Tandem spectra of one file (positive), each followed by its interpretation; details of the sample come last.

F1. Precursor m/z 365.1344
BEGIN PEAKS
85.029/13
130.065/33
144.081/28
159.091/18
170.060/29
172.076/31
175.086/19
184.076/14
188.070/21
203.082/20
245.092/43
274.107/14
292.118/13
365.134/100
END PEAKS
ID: Best formula C17H20N2O7 as [M+H]+; not identified further. Observed at 244 s.
Annotated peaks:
  365.134: C17H21N2O7+ (precursor)
  292.118: C15H18NO5+ (loss of C2H3NO2)
  274.107: C15H16NO4+ (loss of C2H5NO3)
  245.092: C13H13N2O3+ (loss of C4H8O4)
  203.082: C11H11N2O2+ (loss of C6H10O5)
  188.070: C11H10NO2+ (loss of C6H11NO5)
  184.076: C12H10NO+ (loss of C5H11NO6)
  175.086: C10H11N2O+ (loss of C7H10O6)
  172.076: C11H10NO+ (loss of C6H11NO6)
  170.060: C11H8NO+ (loss of C6H13NO6)
  144.081: C10H10N+
  130.065: C9H8N+
  85.029: C4H5O2+

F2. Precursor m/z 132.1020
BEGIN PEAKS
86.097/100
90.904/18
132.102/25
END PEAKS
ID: Ion C6H14NO2+, likely [M+H]+ of C6H13NO2; structure open. Likely class: Carboxylic acids and derivatives. Observed at 182 s.
Ranked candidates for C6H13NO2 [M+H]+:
  Leucine, CC(C)CC(N)C(=O)O (28%)
  Isoleucine, CCC(C)C(N)C(=O)O (10%)
  other (62%)
Annotated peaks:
  132.102: C6H14NO2+ (precursor)
  86.097: C5H12N+ (loss of CH2O2)

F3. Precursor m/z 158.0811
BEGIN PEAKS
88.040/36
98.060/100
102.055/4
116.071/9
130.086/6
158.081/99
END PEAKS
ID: Ion formula C7H12NO3+; adduct and structure open. Observed at 222 s.
Ranked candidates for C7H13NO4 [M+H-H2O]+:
  CC(CC(=O)O)NC(C)C(=O)O (13%)
  other (87%)
Annotated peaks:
  158.081: C7H12NO3+ (precursor)
  130.086: C6H12NO2+ (loss of CO)
  116.071: C5H10NO2+ (loss of C2H2O)
  102.055: C4H8NO2+ (loss of C3H4O)
  98.060: C5H8NO+ (loss of C2H4O2)
  88.040: C3H6NO2+ (loss of C4H6O)

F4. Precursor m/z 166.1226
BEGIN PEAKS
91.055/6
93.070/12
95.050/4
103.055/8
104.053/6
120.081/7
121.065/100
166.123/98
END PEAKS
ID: Ion formula C10H16NO+; adduct and structure open. Observed at 173 s.
Annotated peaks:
  166.123: C10H16NO+ (precursor)
  121.065: C8H9O+ (loss of C2H7N)
  120.081: C8H10N+ (loss of C2H6O)
  103.055: C8H7+ (loss of C2H9NO)
  95.050: C6H7O+ (loss of C4H9N)
  93.070: C7H9+ (loss of C3H7NO)
  91.055: C7H7+ (loss of C3H9NO)

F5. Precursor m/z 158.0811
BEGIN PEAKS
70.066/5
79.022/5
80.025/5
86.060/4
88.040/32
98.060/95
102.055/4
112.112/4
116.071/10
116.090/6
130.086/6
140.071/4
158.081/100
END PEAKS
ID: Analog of N-acetyl-dl-glutamic acid (CC(=O)NC(CCC(=O)O)C(=O)O); mass difference -31.9898, -O2. (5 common, 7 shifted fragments) Formula C7H11NO3, [M+H]+. The scaffold is a hypothesis. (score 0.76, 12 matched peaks). Observed at 197 s.
Annotated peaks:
  158.081: C7H12NO3+ (precursor)
  140.071: C7H10NO2+ (loss of H2O)
  130.086: C6H12NO2+ (loss of CO)
  116.071: C5H10NO2+ (loss of C2H2O)
  102.055: C4H8NO2+ (loss of C3H4O)
  98.060: C5H8NO+ (loss of C2H4O2)
  88.040: C3H6NO2+ (loss of C4H6O)
  86.060: C4H8NO+ (loss of C3H4O2)
  70.066: C4H8N+ (loss of C3H4O3)

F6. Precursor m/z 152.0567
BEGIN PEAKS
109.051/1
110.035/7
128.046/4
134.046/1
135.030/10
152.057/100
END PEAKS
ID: [M+H]+, C5H5N5O, Nc1nc(=O)c2[nH]cnc2[nH]1, guanine [level 2]. Class: Imidazopyrimidines. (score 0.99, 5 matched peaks). Observed at 230 s.
Annotated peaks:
  152.057: C5H6N5O+ (precursor)
  135.030: C5H3N4O+ (loss of NH3)
  134.046: C5H4N5+ (loss of H2O)
  110.035: C4H4N3O+ (loss of CH2N2)
  109.051: C4H5N4+ (loss of HNCO)

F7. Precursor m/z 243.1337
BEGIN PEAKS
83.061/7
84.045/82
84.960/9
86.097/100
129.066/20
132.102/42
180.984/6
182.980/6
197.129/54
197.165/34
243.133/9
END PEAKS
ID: Level 3: related to the [M+H]+ ion of Pyroglutamylvaline, CC(C)C(NC(=O)C1CCC(=O)N1)C(=O)O, with +CH2 (+14.0157 Da). 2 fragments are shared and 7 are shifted. Likely C11H18N2O4, observed as [M+H]+. The formula is firmer than the structure. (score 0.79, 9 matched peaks). Observed at 207 s.
Annotated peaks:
  243.133: C11H19N2O4+ (precursor)
  197.129: C10H17N2O2+ (loss of CH2O2)
  132.102: C6H14NO2+ (loss of C5H5NO2)
  129.066: C5H9N2O2+ (loss of C6H10O2)
  86.097: C5H12N+ (loss of C6H7NO4)
  84.045: C4H6NO+ (loss of C7H13NO3)

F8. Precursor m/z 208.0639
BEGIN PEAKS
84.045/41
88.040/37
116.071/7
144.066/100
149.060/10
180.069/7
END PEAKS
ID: Ion C7H14NO4S+, likely [M+H]+ of C7H13NO4S; structure open. Likely class: Carboxylic acids and derivatives. Observed at 175 s.
Annotated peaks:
  180.069: C6H14NO3S+ (loss of CO)
  144.066: C6H10NO3+ (loss of CH4OS)
  116.071: C5H10NO2+ (loss of C2H4O2S)
  88.040: C3H6NO2+ (loss of C4H8O2S)
  84.045: C4H6NO+ (loss of C3H8O3S)

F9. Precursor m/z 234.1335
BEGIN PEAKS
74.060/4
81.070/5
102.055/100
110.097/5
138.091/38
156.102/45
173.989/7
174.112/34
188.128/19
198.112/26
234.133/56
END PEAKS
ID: Ion C10H20NO5+, likely [M+H]+ of C10H19NO5; structure open. Likely class: Carboxylic acids and derivatives. Observed at 190 s.
Ranked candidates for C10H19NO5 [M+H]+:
  CC(C)CC(NC(C(=O)O)C(C)O)C(=O)O (13%)
  other (87%)
Annotated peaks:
  234.133: C10H20NO5+ (precursor)
  198.112: C10H16NO3+ (loss of 2 H2O)
  188.128: C9H18NO3+ (loss of CH2O2)
  174.112: C8H16NO3+ (loss of C2H4O2)
  156.102: C8H14NO2+ (loss of C2H6O3)
  138.091: C8H12NO+ (loss of C2H8O4)
  110.097: C7H12N+ (loss of C3H8O5)
  102.055: C4H8NO2+ (loss of C6H12O3)
  81.070: C6H9+ (loss of C4H11NO5)
  74.060: C3H8NO+ (loss of C7H12O4)

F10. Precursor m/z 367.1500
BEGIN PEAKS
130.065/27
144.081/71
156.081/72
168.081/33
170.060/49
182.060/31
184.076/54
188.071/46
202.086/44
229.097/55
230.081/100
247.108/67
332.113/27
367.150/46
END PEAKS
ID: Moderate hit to 1-beta-D-Glucopyranosyl-L-tryptophan, NC(Cc1cn(C2OC(CO)C(O)C(O)C2O)c2ccccc12)C(=O)O; C17H22N2O7 as [M+H]+. The formula is firmer than the structure. Belongs to Nucleosides, nucleotides, and analogues / Nucleoside and nucleotide analogues. Observed at 238 s.
Annotated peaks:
  367.150: C17H23N2O7+ (precursor)
  332.113: C17H18NO6+ (loss of H2O + NH3)
  230.081: C13H12NO3+ (loss of C4H11NO4)
  229.097: C13H13N2O2+ (loss of C4H10O5)
  202.086: C12H12NO2+ (loss of C5H11NO5)
  188.071: C11H10NO2+ (loss of C6H13NO5)
  184.076: C12H10NO+ (loss of C5H13NO6)
  182.060: C12H8NO+ (loss of C5H15NO6)
  170.060: C11H8NO+ (loss of C6H15NO6)
  168.081: C12H10N+ (loss of C5H13NO7)
  156.081: C11H10N+
  144.081: C10H10N+
  130.065: C9H8N+

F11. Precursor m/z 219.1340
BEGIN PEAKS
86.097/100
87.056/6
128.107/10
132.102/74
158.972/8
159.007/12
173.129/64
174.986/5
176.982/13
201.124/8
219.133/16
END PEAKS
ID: Ion C9H19N2O4+, likely [M+H]+ of C9H18N2O4; structure open. Likely class: Carboxylic acids and derivatives. Observed at 169 s.
Ranked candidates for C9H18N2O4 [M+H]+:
  Serylleucine, CC(C)CC(NC(=O)C(N)CO)C(=O)O (30%)
  Ser-Ile, CCC(C)C(NC(=O)C(N)CO)C(=O)O (6%)
  other (64%)
Annotated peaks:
  219.133: C9H19N2O4+ (precursor)
  201.124: C9H17N2O3+ (loss of H2O)
  173.129: C8H17N2O2+ (loss of CH2O2)
  132.102: C6H14NO2+ (loss of C3H5NO2)
  128.107: C7H14NO+ (loss of C2H5NO3)
  87.056: C3H7N2O+ (loss of C6H12O3)
  86.097: C5H12N+ (loss of C4H7NO4)

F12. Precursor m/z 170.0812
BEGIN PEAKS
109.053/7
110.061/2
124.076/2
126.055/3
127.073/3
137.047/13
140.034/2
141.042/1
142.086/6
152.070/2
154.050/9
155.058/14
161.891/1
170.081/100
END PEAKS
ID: Ion C8H12NO3+, likely [M+H]+ of C8H11NO3; structure open. Observed at 214 s.
Annotated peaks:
  170.081: C8H12NO3+ (precursor)
  155.058: C7H9NO3+•
  154.050: C7H8NO3+ (loss of CH4)
  152.070: C8H10NO2+ (loss of H2O)
  142.086: C7H12NO2+ (loss of CO)
  140.034: C6H6NO3+ (loss of C2H6)
  137.047: C7H7NO2+•
  126.055: C6H8NO2+ (loss of C2H4O)
  124.076: C7H10NO+ (loss of CH2O2)
  110.061: C6H8NO+ (loss of C2H4O2)
  109.053: C6H7NO+•

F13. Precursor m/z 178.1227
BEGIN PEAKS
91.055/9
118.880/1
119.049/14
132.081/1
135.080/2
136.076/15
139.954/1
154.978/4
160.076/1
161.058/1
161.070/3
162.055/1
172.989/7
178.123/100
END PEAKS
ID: Ion C11H16NO+, likely [M+H]+ of C11H15NO; structure open. Observed at 175 s.
Ranked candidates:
  Deterenol, CC(C)NCC(O)c1ccc(O)cc1 as [M+H-H2O]+ (13%)
  1-(3-methylfuran-2-yl)-N-propylprop-2-yn-1-amine, C#CC(NCCC)c1occc1C as [M+H]+ (7%)
  4-methyl-N-propan-2-ylbenzamide, Cc1ccc(C(=O)NC(C)C)cc1 as [M+H]+ (6%)
  other (74%)
Annotated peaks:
  178.123: C11H16NO+ (precursor)
  136.076: C8H10NO+ (loss of C3H6)
  135.080: C9H11O+ (loss of C2H5N)
  132.081: C9H10N+ (loss of C2H6O)
  119.049: C8H7O+ (loss of C3H9N)
  91.055: C7H7+ (loss of C4H9NO)

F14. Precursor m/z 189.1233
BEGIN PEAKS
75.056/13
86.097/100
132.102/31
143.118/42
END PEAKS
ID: Ion C8H17N2O3+, likely [M+H]+ of C8H16N2O3; structure open. Likely class: Carboxylic acids and derivatives. Observed at 192 s.
Ranked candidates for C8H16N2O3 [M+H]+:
  Gly-Ile, CCC(C)C(NC(=O)CN)C(=O)O (16%)
  Gly-Leu, CC(C)CC(NC(=O)CN)C(=O)O (12%)
  other (72%)
Annotated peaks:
  143.118: C7H15N2O+ (loss of CH2O2)
  132.102: C6H14NO2+ (loss of C2H3NO)
  86.097: C5H12N+ (loss of C3H5NO3)
  75.056: C2H7N2O+ (loss of C6H10O2)

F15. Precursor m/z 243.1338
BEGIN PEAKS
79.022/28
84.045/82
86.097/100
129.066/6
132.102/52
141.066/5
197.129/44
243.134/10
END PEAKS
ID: Ion formula C11H19N2O4+; adduct and structure open. Likely class: Carboxylic acids and derivatives. Observed at 240 s.
Annotated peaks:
  243.134: C11H19N2O4+ (precursor)
  197.129: C10H17N2O2+ (loss of CH2O2)
  141.066: C6H9N2O2+ (loss of C5H10O2)
  132.102: C6H14NO2+ (loss of C5H5NO2)
  129.066: C5H9N2O2+ (loss of C6H10O2)
  86.097: C5H12N+ (loss of C6H7NO4)
  84.045: C4H6NO+ (loss of C7H13NO3)

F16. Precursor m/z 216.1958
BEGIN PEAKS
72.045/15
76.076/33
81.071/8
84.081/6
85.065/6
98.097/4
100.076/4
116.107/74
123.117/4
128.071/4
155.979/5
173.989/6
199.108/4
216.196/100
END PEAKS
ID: Ion C12H26NO2+, likely [M+H]+ of C12H25NO2; structure open. Observed at 170 s.
Annotated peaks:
  216.196: C12H26NO2+ (precursor)
  123.117: C9H15+ (loss of C3H11NO2)
  116.107: C6H14NO+ (loss of C6H12O)
  100.076: C5H10NO+ (loss of C7H16O)
  98.097: C6H12N+ (loss of C6H14O2)
  85.065: C5H9O+ (loss of C7H17NO)
  84.081: C5H10N+ (loss of C7H16O2)
  81.071: C6H9+ (loss of C6H17NO2)
  76.076: C3H10NO+ (loss of C9H16O)
  72.045: C3H6NO+ (loss of C9H20O)

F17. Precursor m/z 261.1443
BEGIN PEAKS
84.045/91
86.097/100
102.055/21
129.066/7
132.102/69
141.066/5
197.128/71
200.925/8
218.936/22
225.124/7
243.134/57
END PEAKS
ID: Ion C11H21N2O5+, likely [M+H]+ of C11H20N2O5; structure open. Likely class: Carboxylic acids and derivatives. Observed at 243 s.
Ranked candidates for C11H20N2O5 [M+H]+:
  glutamylisoleucine, CCC(C)C(NC(=O)C(N)CCC(=O)O)C(=O)O (43%)
  Glu-Leu, CC(C)CC(NC(=O)C(N)CCC(=O)O)C(=O)O (3%)
  gamma-Glu-Ile, CCC(C)C(NC(=O)CCC(N)C(=O)O)C(=O)O (3%)
  other (51%)
Annotated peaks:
  243.134: C11H19N2O4+ (loss of H2O)
  225.124: C11H17N2O3+ (loss of 2 H2O)
  197.128: C10H17N2O2+ (loss of CH2O2 + H2O)
  141.066: C6H9N2O2+ (loss of C5H12O3)
  132.102: C6H14NO2+ (loss of C5H7NO3)
  129.066: C5H9N2O2+ (loss of C6H12O3)
  102.055: C4H8NO2+ (loss of C7H13NO3)
  86.097: C5H12N+ (loss of C6H9NO5)
  84.045: C4H6NO+ (loss of C7H15NO4)

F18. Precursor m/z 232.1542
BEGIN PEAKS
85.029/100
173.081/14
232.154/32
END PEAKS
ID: Ion formula C11H22NO4+; adduct and structure open. Observed at 222 s.
Annotated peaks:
  232.154: C11H22NO4+ (precursor)
  173.081: C8H13O4+ (loss of C3H9N)
  85.029: C4H5O2+ (loss of C7H17NO2)

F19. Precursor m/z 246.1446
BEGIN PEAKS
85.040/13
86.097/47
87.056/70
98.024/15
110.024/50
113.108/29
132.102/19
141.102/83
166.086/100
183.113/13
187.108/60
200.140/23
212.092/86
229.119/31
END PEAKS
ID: Ion C10H20N3O4+, likely [M+H]+ of C10H19N3O4; structure open. Likely class: Carboxylic acids and derivatives. Observed at 195 s.
Ranked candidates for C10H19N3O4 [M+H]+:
  Asparaginyl-Isoleucine, CCC(C)C(NC(=O)C(N)CC(N)=O)C(=O)O (18%)
  Asn-Leu, CC(C)CC(NC(=O)C(N)CC(N)=O)C(=O)O (4%)
  other (78%)
Annotated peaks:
  229.119: C10H17N2O4+ (loss of NH3)
  200.140: C9H18N3O2+ (loss of CH2O2)
  187.108: C8H15N2O3+ (loss of C2H5NO)
  183.113: C9H15N2O2+ (loss of CH5NO2)
  166.086: C9H12NO2+ (loss of CH8N2O2)
  141.102: C7H13N2O+ (loss of C3H7NO3)
  132.102: C6H14NO2+ (loss of C4H6N2O2)
  113.108: C6H13N2+ (loss of C4H7NO4)
  110.024: C5H4NO2+ (loss of C5H16N2O2)
  98.024: C4H4NO2+ (loss of C6H16N2O2)
  87.056: C3H7N2O+ (loss of C7H13NO3)
  86.097: C5H12N+ (loss of C5H8N2O4)
  85.040: C3H5N2O+ (loss of C7H15NO3)

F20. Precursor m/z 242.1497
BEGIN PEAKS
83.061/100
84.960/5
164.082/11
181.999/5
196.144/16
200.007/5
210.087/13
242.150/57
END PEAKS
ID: Ion formula C11H20N3O3+; adduct and structure open. Another ion of the same compound would help confirm this. Observed at 209 s.
Annotated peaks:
  242.150: C11H20N3O3+ (precursor)
  196.144: C10H18N3O+ (loss of CH2O2)
  164.082: C8H10N3O+ (loss of C3H10O2)
  83.061: C4H7N2+ (loss of C7H13NO3)

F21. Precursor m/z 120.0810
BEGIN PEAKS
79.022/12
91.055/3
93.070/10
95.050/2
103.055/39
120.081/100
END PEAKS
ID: Ion formula C8H10N+; adduct and structure open. Observed at 218 s.
Annotated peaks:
  120.081: C8H10N+ (precursor)
  103.055: C8H7+ (loss of NH3)
  93.070: C7H9+ (loss of HCN)
  91.055: C7H7+ (loss of CH3N)

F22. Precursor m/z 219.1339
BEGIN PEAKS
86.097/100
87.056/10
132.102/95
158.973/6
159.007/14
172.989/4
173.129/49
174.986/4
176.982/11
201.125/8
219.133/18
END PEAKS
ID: Ion C9H19N2O4+, likely [M+H]+ of C9H18N2O4; structure open. Likely class: Carboxylic acids and derivatives. Observed at 193 s.
Ranked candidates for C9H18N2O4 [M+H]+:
  Serylleucine, CC(C)CC(NC(=O)C(N)CO)C(=O)O (30%)
  Ser-Ile, CCC(C)C(NC(=O)C(N)CO)C(=O)O (6%)
  other (64%)
Annotated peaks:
  219.133: C9H19N2O4+ (precursor)
  201.125: C9H17N2O3+ (loss of H2O)
  173.129: C8H17N2O2+ (loss of CH2O2)
  132.102: C6H14NO2+ (loss of C3H5NO2)
  87.056: C3H7N2O+ (loss of C6H12O3)
  86.097: C5H12N+ (loss of C4H7NO4)

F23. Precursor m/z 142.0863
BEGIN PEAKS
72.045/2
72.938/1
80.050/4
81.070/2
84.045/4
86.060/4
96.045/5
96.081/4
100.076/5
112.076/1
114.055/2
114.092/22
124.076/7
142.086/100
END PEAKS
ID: Ion formula C7H12NO2+; adduct and structure open. Observed at 182 s.
Annotated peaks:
  142.086: C7H12NO2+ (precursor)
  124.076: C7H10NO+ (loss of H2O)
  114.092: C6H12NO+ (loss of CO)
  114.055: C5H8NO2+ (loss of C2H4)
  112.076: C6H10NO+ (loss of CH2O)
  100.076: C5H10NO+ (loss of C2H2O)
  96.081: C6H10N+ (loss of CH2O2)
  96.045: C5H6NO+ (loss of C2H6O)
  86.060: C4H8NO+ (loss of C3H4O)
  84.045: C4H6NO+ (loss of C3H6O)
  81.070: C6H9+ (loss of CH3NO2)
  80.050: C5H6N+ (loss of C2H6O2)
  72.045: C3H6NO+ (loss of C4H6O)

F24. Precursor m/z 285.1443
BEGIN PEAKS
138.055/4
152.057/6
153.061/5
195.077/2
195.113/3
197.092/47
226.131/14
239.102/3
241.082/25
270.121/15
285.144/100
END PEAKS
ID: Level 2: Palythene | C13H20N2O5 | [M+H]+ | CC=CNC1=C(OC)C(=NCC(=O)O)CC(O)(CO)C1 The spectrum does not separate it from CCC=NC1=C(OC)C(=NCC(=O)O)CC(O)(CO)C1. Observed at 228 s.
Annotated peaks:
  285.144: C13H21N2O5+ (precursor)
  270.121: C12H18N2O5+•
  241.082: C10H13N2O5+ (loss of C3H8)
  239.102: C11H15N2O4+ (loss of C2H6O)
  226.131: C11H18N2O3+•
  197.092: C9H13N2O3+ (loss of C4H8O2)
  195.113: C10H15N2O2+ (loss of C3H6O3)
  138.055: C7H8NO2+ (loss of C6H13NO3)

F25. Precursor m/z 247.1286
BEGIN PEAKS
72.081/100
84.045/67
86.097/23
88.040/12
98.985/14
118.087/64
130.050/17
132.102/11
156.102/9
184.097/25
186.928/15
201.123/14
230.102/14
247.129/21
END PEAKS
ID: Ion C10H19N2O5+, likely [M+H]+ of C10H18N2O5; structure open. Observed at 224 s.
Ranked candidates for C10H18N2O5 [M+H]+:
  gamma-glutamylvaline, CC(C)C(NC(=O)CCC(N)C(=O)O)C(=O)O (51%)
  2-amino-5-[[(1S)-1-carboxybutyl]amino]-5-oxopentanoic acid, CCCC(NC(=O)CCC(N)C(=O)O)C(=O)O (5%)
  H-glu-val-oh, CC(C)C(NC(=O)C(N)CCC(=O)O)C(=O)O (3%)
  other (41%)
Annotated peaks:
  247.129: C10H19N2O5+ (precursor)
  230.102: C10H16NO5+ (loss of NH3)
  201.123: C9H17N2O3+ (loss of CH2O2)
  184.097: C9H14NO3+ (loss of CH5NO2)
  156.102: C8H14NO2+ (loss of C2H5NO3)
  132.102: C6H14NO2+ (loss of C4H5NO3)
  130.050: C5H8NO3+ (loss of C5H11NO2)
  118.087: C5H12NO2+ (loss of C5H7NO3)
  88.040: C3H6NO2+ (loss of C7H13NO3)
  86.097: C5H12N+ (loss of C5H7NO5)
  84.045: C4H6NO+ (loss of C6H13NO4)
  72.081: C4H10N+ (loss of C6H9NO5)

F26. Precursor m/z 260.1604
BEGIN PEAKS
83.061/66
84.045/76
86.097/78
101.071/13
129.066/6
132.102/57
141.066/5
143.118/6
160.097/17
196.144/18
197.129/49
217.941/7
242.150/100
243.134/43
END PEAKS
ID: Ion C11H22N3O4+, likely [M+H]+ of C11H21N3O4; structure open. Observed at 208 s.
Ranked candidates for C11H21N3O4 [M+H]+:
  Gln-Ile, CCC(C)C(NC(=O)C(N)CCC(N)=O)C(=O)O (10%)
  Gln-Leu, CC(C)CC(NC(=O)C(N)CCC(N)=O)C(=O)O (6%)
  other (84%)
Annotated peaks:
  243.134: C11H19N2O4+ (loss of NH3)
  242.150: C11H20N3O3+ (loss of H2O)
  197.129: C10H17N2O2+ (loss of CH5NO2)
  196.144: C10H18N3O+ (loss of CH2O2 + H2O)
  160.097: C7H14NO3+ (loss of C4H8N2O)
  143.118: C7H15N2O+ (loss of C4H7NO3)
  141.066: C6H9N2O2+ (loss of C5H13NO2)
  132.102: C6H14NO2+ (loss of C5H8N2O2)
  129.066: C5H9N2O2+ (loss of C6H13NO2)
  101.071: C4H9N2O+ (loss of C7H13NO3)
  86.097: C5H12N+ (loss of C6H10N2O4)
  84.045: C4H6NO+ (loss of C7H16N2O3)
  83.061: C4H7N2+ (loss of C7H15NO4)

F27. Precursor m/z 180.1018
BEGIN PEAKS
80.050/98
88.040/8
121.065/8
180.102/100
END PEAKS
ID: Ion formula C10H14NO2+; adduct and structure open. Observed at 199 s.
Ranked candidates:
  carboxybutylpyridinium, O=C(O)CCCC[n+]1ccccc1 as [M]+ (7%)
  Sulcatin, Cc1cc[n+](C)cc1CCC(=O)[O-] as [M+H]+ (6%)
  other (87%)
Annotated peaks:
  180.102: C10H14NO2+ (precursor)
  121.065: C8H9O+ (loss of C2H5NO)
  88.040: C3H6NO2+ (loss of C7H8)
  80.050: C5H6N+ (loss of C5H8O2)

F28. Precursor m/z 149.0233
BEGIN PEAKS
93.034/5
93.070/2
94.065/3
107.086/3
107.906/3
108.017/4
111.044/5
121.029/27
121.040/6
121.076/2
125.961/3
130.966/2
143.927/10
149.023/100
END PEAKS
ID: Ion formula C8H5O3+; adduct and structure open. Observed at 183 s.
Annotated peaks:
  149.023: C8H5O3+ (precursor)
  121.029: C7H5O2+ (loss of CO)
  93.034: C6H5O+ (loss of C2O2)

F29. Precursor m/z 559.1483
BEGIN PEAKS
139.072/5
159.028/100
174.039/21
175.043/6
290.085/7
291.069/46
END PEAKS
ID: Ion formula C20H24N8NaO10+; adduct and structure open. Likely class: Purine nucleosides. Observed at 220 s.
Ranked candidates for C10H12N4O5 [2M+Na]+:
  Inosine, O=c1nc[nH]c2c1ncn2C1OC(CO)C(O)C1O (30%)
  other (70%)
Annotated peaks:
  174.039: C5H5N5NaO+

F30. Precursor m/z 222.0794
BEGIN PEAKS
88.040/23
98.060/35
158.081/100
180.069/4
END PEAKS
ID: Ion C8H16NO4S+, likely [M+H]+ of C8H15NO4S; structure open. Likely class: Carboxylic acids and derivatives. Observed at 196 s.
Annotated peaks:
  180.069: C6H14NO3S+ (loss of C2H2O)
  158.081: C7H12NO3+ (loss of CH4OS)
  98.060: C5H8NO+ (loss of C3H8O3S)
  88.040: C3H6NO2+ (loss of C5H10O2S)

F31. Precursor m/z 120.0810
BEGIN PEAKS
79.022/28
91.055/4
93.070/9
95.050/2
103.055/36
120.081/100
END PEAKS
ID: Ion formula C8H10N+; adduct and structure open. Observed at 242 s.
Annotated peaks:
  120.081: C8H10N+ (precursor)
  103.055: C8H7+ (loss of NH3)
  93.070: C7H9+ (loss of HCN)
  91.055: C7H7+ (loss of CH3N)

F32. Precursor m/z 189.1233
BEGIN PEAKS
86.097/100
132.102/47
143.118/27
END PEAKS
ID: Ion C8H17N2O3+, likely [M+H]+ of C8H16N2O3; structure open. Likely class: Carboxylic acids and derivatives. Observed at 216 s.
Ranked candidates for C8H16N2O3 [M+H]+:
  Gly-Ile, CCC(C)C(NC(=O)CN)C(=O)O (16%)
  Gly-Leu, CC(C)CC(NC(=O)CN)C(=O)O (12%)
  other (72%)
Annotated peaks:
  143.118: C7H15N2O+ (loss of CH2O2)
  132.102: C6H14NO2+ (loss of C2H3NO)
  86.097: C5H12N+ (loss of C3H5NO3)

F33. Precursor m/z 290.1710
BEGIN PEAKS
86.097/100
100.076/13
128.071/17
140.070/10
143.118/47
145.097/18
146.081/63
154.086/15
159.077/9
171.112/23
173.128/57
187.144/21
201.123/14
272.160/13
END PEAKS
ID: Ion C12H24N3O5+, likely [M+H]+ of C12H23N3O5; structure open. Observed at 194 s.
Annotated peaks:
  201.123: C9H17N2O3+ (loss of C3H7NO2)
  187.144: C9H19N2O2+ (loss of C3H5NO3)
  173.128: C8H17N2O2+ (loss of C4H7NO3)
  171.112: C8H15N2O2+ (loss of C4H9NO3)
  159.077: C6H11N2O3+ (loss of C6H13NO2)
  154.086: C8H12NO2+ (loss of C4H12N2O3)
  146.081: C6H12NO3+ (loss of C6H12N2O2)
  145.097: C6H13N2O2+ (loss of C6H11NO3)
  143.118: C7H15N2O+ (loss of C5H9NO4)
  140.070: C7H10NO2+ (loss of C5H14N2O3)
  128.071: C6H10NO2+ (loss of C6H14N2O3)
  100.076: C5H10NO+ (loss of C7H14N2O4)
  86.097: C5H12N+

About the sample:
The study covers: Fungi, Bacteria, Eukaryota
Preparation in this study: Sediment extracts analysed by UHPLC coupled to Q Exactive Orbitrap mass spectrometer.
Material: ocean sediment
Method: UHPLC Q Exactive Orbitrap
Dataset: Ocean Sediments
Accession: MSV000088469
